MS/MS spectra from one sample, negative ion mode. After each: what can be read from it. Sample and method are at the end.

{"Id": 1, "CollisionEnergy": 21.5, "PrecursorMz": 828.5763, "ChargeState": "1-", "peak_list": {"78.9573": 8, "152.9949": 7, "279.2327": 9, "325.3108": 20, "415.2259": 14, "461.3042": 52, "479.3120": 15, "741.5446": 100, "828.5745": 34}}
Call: Lipid: PS 18:2_21:0 (C45H84NO10P, [M-H]-). Chain lengths come from the fragments; sn-positions and double-bond positions are open. Elutes at 17.4 min.
Annotated peaks: 828.5745 = C45H83NO10P- precursor; 741.5446 = C42H78O8P-; 461.3042 = C24H46O6P-; 415.2259 = C21H36O6P-; 325.3108 = C21H41O2-; 279.2327 = C18H31O2-; 152.9949 = C3H6O5P-

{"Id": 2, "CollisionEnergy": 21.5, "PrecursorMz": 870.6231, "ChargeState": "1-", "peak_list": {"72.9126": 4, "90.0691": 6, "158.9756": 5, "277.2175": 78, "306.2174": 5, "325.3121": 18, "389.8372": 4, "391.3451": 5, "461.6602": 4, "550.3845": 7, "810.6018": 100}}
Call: Level 3: PC 18:3_21:0 | C47H88NO8P | [M+HCOO]-. Elutes at 17.2 min.
Annotated peaks: 810.6018 = C46H85NO8P-; 277.2175 = C18H29O2-

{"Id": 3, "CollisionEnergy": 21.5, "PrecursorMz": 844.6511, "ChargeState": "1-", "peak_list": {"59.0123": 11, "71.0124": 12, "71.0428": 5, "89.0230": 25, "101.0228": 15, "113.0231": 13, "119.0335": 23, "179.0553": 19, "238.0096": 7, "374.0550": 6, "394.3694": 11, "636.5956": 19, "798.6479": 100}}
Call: Composition C47H90NO11-; not identified further. Elutes at 17.4 min.
Annotated peaks: 798.6479 = C46H88NO9-; 394.3694 = C25H48NO2-; 179.0553 = C6H11O6-

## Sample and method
Source: Solanum lycopersicum
MS platform: Thermo Q Exactive Plus Orbitrap
Preparation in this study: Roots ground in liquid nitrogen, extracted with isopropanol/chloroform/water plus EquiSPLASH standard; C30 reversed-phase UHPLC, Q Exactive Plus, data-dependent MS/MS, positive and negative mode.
Run details: extract: isopropanol/chloroform/methanol lipid extraction; treatment: control (no waterlogging); material: roots; strain: Moneymaker; method: C30 reversed phase, negative mode
Project: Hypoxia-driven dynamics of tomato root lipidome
